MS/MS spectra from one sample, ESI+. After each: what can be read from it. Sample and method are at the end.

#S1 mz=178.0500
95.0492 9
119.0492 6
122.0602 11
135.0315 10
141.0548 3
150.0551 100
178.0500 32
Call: Ion C9H8NO3+, likely [M+H]+ of C9H7NO3; structure open. (p = 0.81). RT 0.7 min.
Peak formulas, by exact mass: 95.0492 = C6H7O+ (C3HNO2 lost) | 119.0492 = C8H7O+ (CHNO2 lost) | 122.0602 = C7H8NO+ (C2O2 lost) | 150.0551 = C8H8NO2+ (CO lost) | 178.0500 = C9H8NO3+ precursor
Ranked candidates for C9H7NO3 [M+H]+: 5-Methoxyisatin, COc1ccc2c(c1)C(=O)C(=O)N2, p=18% | none of these, p=82%

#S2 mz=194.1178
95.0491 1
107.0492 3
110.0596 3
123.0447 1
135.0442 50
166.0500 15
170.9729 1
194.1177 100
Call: Ion formula C11H16NO2+; adduct and structure open. (p = 0.99). RT 0.7 min.
Peak formulas, by exact mass: 107.0492 = C7H7O+ (C4H9NO lost) | 110.0596 = C6H8NO+ (C5H8O lost) | 135.0442 = C8H7O2+ (C3H9N lost) | 194.1177 = C11H16NO2+ precursor

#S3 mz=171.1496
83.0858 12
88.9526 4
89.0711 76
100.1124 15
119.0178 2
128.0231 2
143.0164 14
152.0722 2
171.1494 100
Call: Ion C9H19N2O+, likely [M+H]+ of C9H18N2O; structure open. (p = 0.92). RT 0.7 min.
Peak formulas, by exact mass: 83.0858 = C6H11+ (C3H8N2O lost) | 89.0711 = C3H9N2O+ (C6H10 lost) | 100.1124 = C6H14N+ (C3H5NO lost) | 171.1494 = C9H19N2O+ precursor
Ranked candidates for C9H18N2O [M+H]+: 2-amino-N-cyclohexylpropanamide, CC(N)C(=O)NC1CCCCC1, p=4% | 2-(methylamino)-N-(1-methylcyclopentyl)acetamide, CNCC(=O)NC1(C)CCCC1, p=4% | 1-Cyclohexyl-3-ethylurea, CCNC(=O)NC1CCCCC1, p=4% | none of these, p=88%

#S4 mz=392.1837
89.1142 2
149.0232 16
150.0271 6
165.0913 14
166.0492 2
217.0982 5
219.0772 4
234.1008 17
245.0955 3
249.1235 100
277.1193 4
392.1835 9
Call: Unknown. RT 0.8 min.

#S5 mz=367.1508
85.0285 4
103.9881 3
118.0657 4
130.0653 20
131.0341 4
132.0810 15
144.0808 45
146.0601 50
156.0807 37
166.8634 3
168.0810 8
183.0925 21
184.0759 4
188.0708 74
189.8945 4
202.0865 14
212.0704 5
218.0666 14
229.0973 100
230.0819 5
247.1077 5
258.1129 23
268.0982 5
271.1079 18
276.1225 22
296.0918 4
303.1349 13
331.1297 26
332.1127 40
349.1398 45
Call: Tentative: 1-beta-D-Glucopyranosyl-L-tryptophan (C17H22N2O7, [M+H]+), NC(Cc1cn(C2OC(CO)C(O)C(O)C2O)c2ccccc12)C(=O)O, or a close isomer. RT 0.8 min.
Peak formulas, by exact mass: 85.0285 = C4H5O2+ | 118.0657 = C8H8N+ | 130.0653 = C9H8N+ | 132.0810 = C9H10N+ | 144.0808 = C10H10N+ | 146.0601 = C9H8NO+ | 156.0807 = C11H10N+ | 168.0810 = C12H10N+ | 183.0925 = C12H11N2+ | 184.0759 = C12H10NO+ | 188.0708 = C11H10NO2+ | 202.0865 = C12H12NO2+ | 218.0666 = C8H12NO6+ | 229.0973 = C13H13N2O2+ | 230.0819 = C13H12NO3+ | 258.1129 = C15H16NO3+ | 276.1225 = C15H18NO4+ (C2H5NO3 lost) | 303.1349 = C16H19N2O4+ (CH2O2 + H2O lost) | 332.1127 = C17H18NO6+ (H2O + NH3 lost)

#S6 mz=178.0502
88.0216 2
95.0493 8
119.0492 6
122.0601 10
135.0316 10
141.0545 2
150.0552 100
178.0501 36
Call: Ion formula C9H8NO3+; adduct and structure open. May be an in-source fragment. (p = 1.00). RT 0.8 min.
Peak formulas, by exact mass: 95.0493 = C6H7O+ (C3HNO2 lost) | 119.0492 = C8H7O+ (CHNO2 lost) | 122.0601 = C7H8NO+ (C2O2 lost) | 150.0552 = C8H8NO2+ (CO lost) | 178.0501 = C9H8NO3+ precursor

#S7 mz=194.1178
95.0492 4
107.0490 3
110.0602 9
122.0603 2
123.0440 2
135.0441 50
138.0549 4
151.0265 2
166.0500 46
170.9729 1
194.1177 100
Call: Ion formula C11H16NO2+; adduct and structure open. (p = 0.97). RT 0.9 min.
Peak formulas, by exact mass: 95.0492 = C6H7O+ (C5H9NO lost) | 107.0490 = C7H7O+ (C4H9NO lost) | 110.0602 = C6H8NO+ (C5H8O lost) | 122.0603 = C7H8NO+ (C4H8O lost) | 135.0441 = C8H7O2+ (C3H9N lost) | 138.0549 = C7H8NO2+ (C4H8 lost) | 194.1177 = C11H16NO2+ precursor

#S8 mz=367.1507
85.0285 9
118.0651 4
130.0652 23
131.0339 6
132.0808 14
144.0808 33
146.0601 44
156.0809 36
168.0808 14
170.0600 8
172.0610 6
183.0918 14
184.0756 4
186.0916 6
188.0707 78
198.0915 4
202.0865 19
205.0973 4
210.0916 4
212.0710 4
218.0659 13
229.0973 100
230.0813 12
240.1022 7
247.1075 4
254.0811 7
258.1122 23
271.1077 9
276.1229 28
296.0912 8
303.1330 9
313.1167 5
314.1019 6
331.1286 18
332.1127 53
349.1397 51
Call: Formula C17H22N2O7, ion [M+H]+. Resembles 1-beta-D-Glucopyranosyl-L-tryptophan (NC(Cc1cn(C2OC(CO)C(O)C(O)C2O)c2ccccc12)C(=O)O) but not peak for peak; possibly an isomer. RT 0.9 min.
Peak formulas, by exact mass: 85.0285 = C4H5O2+ | 118.0651 = C8H8N+ | 130.0652 = C9H8N+ | 132.0808 = C9H10N+ | 144.0808 = C10H10N+ | 146.0601 = C9H8NO+ | 156.0809 = C11H10N+ | 168.0808 = C12H10N+ | 170.0600 = C11H8NO+ | 172.0610 = C7H10NO4+ | 183.0918 = C12H11N2+ | 184.0756 = C12H10NO+ | 186.0916 = C12H12NO+ | 188.0707 = C11H10NO2+ | 198.0915 = C13H12NO+ | 202.0865 = C12H12NO2+ | 210.0916 = C14H12NO+ | 218.0659 = C8H12NO6+ | 229.0973 = C13H13N2O2+ | 230.0813 = C13H12NO3+ | 240.1022 = C15H14NO2+ | 258.1122 = C15H16NO3+ | 276.1229 = C15H18NO4+ (C2H5NO3 lost) | 303.1330 = C16H19N2O4+ (CH2O2 + H2O lost) | 314.1019 = C17H16NO5+ (2 H2O + NH3 lost) | 332.1127 = C17H18NO6+ (H2O + NH3 lost)

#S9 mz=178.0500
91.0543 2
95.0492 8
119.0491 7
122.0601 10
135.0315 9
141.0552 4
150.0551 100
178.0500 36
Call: Ion formula C9H8NO3+; adduct and structure open. (p = 1.00). RT 0.9 min.
Peak formulas, by exact mass: 95.0492 = C6H7O+ (C3HNO2 lost) | 119.0491 = C8H7O+ (CHNO2 lost) | 122.0601 = C7H8NO+ (C2O2 lost) | 150.0551 = C8H8NO2+ (CO lost) | 178.0500 = C9H8NO3+ precursor

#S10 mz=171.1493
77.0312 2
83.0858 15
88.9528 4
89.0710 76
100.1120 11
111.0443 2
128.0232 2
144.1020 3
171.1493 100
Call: Ion C9H19N2O+, likely [M+H]+ of C9H18N2O; structure open. (p = 0.93). RT 0.9 min.
Peak formulas, by exact mass: 83.0858 = C6H11+ (C3H8N2O lost) | 89.0710 = C3H9N2O+ (C6H10 lost) | 100.1120 = C6H14N+ (C3H5NO lost) | 171.1493 = C9H19N2O+ precursor
Ranked candidates for C9H18N2O [M+H]+: 2-amino-N-cyclohexylpropanamide, CC(N)C(=O)NC1CCCCC1, p=4% | 2-(methylamino)-N-(1-methylcyclopentyl)acetamide, CNCC(=O)NC1(C)CCCC1, p=4% | 1-Cyclohexyl-3-ethylurea, CCNC(=O)NC1CCCCC1, p=4% | none of these, p=88%

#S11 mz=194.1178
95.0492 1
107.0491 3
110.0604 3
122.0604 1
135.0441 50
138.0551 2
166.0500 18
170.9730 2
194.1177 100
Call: Ion formula C11H16NO2+; adduct and structure open. (p = 1.00). RT 1.0 min.
Peak formulas, by exact mass: 107.0491 = C7H7O+ (C4H9NO lost) | 110.0604 = C6H8NO+ (C5H8O lost) | 135.0441 = C8H7O2+ (C3H9N lost) | 194.1177 = C11H16NO2+ precursor

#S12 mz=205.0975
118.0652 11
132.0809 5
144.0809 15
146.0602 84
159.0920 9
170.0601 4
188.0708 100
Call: C11H12N2O2, seen as [M+H]+. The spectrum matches Tryptophan, NC(Cc1c[nH]c2ccccc12)C(=O)O (MSI level 2). Alternative with the same formula: O=C(O)CNCc1c[nH]c2ccccc12. RT 1.0 min.
Peak formulas, by exact mass: 118.0652 = C8H8N+ (C3H5NO2 lost) | 132.0809 = C9H10N+ (C2H3NO2 lost) | 144.0809 = C10H10N+ (CH3NO2 lost) | 146.0602 = C9H8NO+ (C2H5NO lost) | 159.0920 = C10H11N2+ (CH2O2 lost) | 170.0601 = C11H8NO+ (H2O + NH3 lost) | 188.0708 = C11H10NO2+ (NH3 lost)

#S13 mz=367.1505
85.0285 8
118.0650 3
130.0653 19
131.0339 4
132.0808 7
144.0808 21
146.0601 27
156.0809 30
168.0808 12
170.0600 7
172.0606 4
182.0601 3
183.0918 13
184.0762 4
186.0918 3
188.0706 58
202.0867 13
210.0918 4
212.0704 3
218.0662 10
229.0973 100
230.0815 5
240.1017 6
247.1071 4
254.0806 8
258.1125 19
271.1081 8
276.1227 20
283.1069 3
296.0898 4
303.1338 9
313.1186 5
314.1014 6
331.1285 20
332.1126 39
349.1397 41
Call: Formula C17H22N2O7, ion [M+H]+. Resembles 1-beta-D-Glucopyranosyl-L-tryptophan (NC(Cc1cn(C2OC(CO)C(O)C(O)C2O)c2ccccc12)C(=O)O) but not peak for peak; possibly an isomer. RT 1.0 min.
Peak formulas, by exact mass: 85.0285 = C4H5O2+ | 118.0650 = C8H8N+ | 130.0653 = C9H8N+ | 132.0808 = C9H10N+ | 144.0808 = C10H10N+ | 146.0601 = C9H8NO+ | 156.0809 = C11H10N+ | 168.0808 = C12H10N+ | 170.0600 = C11H8NO+ | 172.0606 = C7H10NO4+ | 182.0601 = C12H8NO+ | 183.0918 = C12H11N2+ | 184.0762 = C12H10NO+ | 186.0918 = C12H12NO+ | 188.0706 = C11H10NO2+ | 202.0867 = C12H12NO2+ | 210.0918 = C14H12NO+ | 218.0662 = C8H12NO6+ | 229.0973 = C13H13N2O2+ | 230.0815 = C13H12NO3+ | 240.1017 = C15H14NO2+ | 258.1125 = C15H16NO3+ | 276.1227 = C15H18NO4+ (C2H5NO3 lost) | 303.1338 = C16H19N2O4+ (CH2O2 + H2O lost) | 314.1014 = C17H16NO5+ (2 H2O + NH3 lost) | 332.1126 = C17H18NO6+ (H2O + NH3 lost)

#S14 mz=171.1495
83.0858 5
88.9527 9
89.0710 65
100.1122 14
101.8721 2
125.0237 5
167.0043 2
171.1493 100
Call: Ion C9H19N2O+, likely [M+H]+ of C9H18N2O; structure open. (p = 0.93). RT 1.0 min.
Peak formulas, by exact mass: 83.0858 = C6H11+ (C3H8N2O lost) | 89.0710 = C3H9N2O+ (C6H10 lost) | 100.1122 = C6H14N+ (C3H5NO lost) | 171.1493 = C9H19N2O+ precursor
Ranked candidates for C9H18N2O [M+H]+: 2-amino-N-cyclohexylpropanamide, CC(N)C(=O)NC1CCCCC1, p=4% | 2-(methylamino)-N-(1-methylcyclopentyl)acetamide, CNCC(=O)NC1(C)CCCC1, p=4% | 1-Cyclohexyl-3-ethylurea, CCNC(=O)NC1CCCCC1, p=4% | none of these, p=88%

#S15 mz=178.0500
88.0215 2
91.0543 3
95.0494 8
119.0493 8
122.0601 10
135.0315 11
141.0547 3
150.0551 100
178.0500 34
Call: Ion formula C9H8NO3+; adduct and structure open. (p = 1.00). RT 1.1 min.
Peak formulas, by exact mass: 95.0494 = C6H7O+ (C3HNO2 lost) | 119.0493 = C8H7O+ (CHNO2 lost) | 122.0601 = C7H8NO+ (C2O2 lost) | 135.0315 = C7H5NO2+• | 150.0551 = C8H8NO2+ (CO lost) | 178.0500 = C9H8NO3+ precursor

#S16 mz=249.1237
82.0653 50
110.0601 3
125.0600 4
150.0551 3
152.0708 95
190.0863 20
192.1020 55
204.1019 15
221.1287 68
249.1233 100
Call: Ion C13H17N2O3+, likely [M+H]+ of C13H16N2O3; structure open. (p = 0.76). RT 1.1 min.
Peak formulas, by exact mass: 82.0653 = C5H8N+ | 152.0708 = C8H10NO2+ (C5H7NO lost) | 190.0863 = C11H12NO2+ (C2H5NO lost) | 192.1020 = C11H14NO2+ (C2H3NO lost) | 204.1019 = C12H14NO2+ (CH3NO lost) | 221.1287 = C12H17N2O2+ (CO lost) | 249.1233 = C13H17N2O3+ precursor

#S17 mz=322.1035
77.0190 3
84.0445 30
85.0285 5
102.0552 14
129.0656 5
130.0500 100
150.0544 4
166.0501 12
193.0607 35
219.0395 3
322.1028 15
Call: Ion formula C14H16N3O6+; adduct and structure open. Class: Carboxylic acids and derivatives. (p = 1.00). RT 1.2 min.
Peak formulas, by exact mass: 84.0445 = C4H6NO+ | 85.0285 = C4H5O2+ | 102.0552 = C4H8NO2+ | 129.0656 = C5H9N2O2+ | 130.0500 = C5H8NO3+ | 166.0501 = C8H8NO3+ | 193.0607 = C9H9N2O3+ | 322.1028 = C14H16N3O6+ precursor

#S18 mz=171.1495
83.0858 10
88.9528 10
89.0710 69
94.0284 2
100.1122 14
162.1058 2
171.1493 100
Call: Ion C9H19N2O+, likely [M+H]+ of C9H18N2O; structure open. (p = 0.93). RT 1.2 min.
Peak formulas, by exact mass: 83.0858 = C6H11+ (C3H8N2O lost) | 89.0710 = C3H9N2O+ (C6H10 lost) | 100.1122 = C6H14N+ (C3H5NO lost) | 171.1493 = C9H19N2O+ precursor
Ranked candidates for C9H18N2O [M+H]+: 2-amino-N-cyclohexylpropanamide, CC(N)C(=O)NC1CCCCC1, p=4% | 2-(methylamino)-N-(1-methylcyclopentyl)acetamide, CNCC(=O)NC1(C)CCCC1, p=4% | 1-Cyclohexyl-3-ethylurea, CCNC(=O)NC1CCCCC1, p=4% | none of these, p=88%

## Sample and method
Species: Zea mays
MS platform: Q-Exactive
Preparation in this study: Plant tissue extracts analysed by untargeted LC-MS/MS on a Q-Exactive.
Sample metadata: material: root; treatment: uninoculated control; time: time point T4
Dataset: Corn Time Laps II
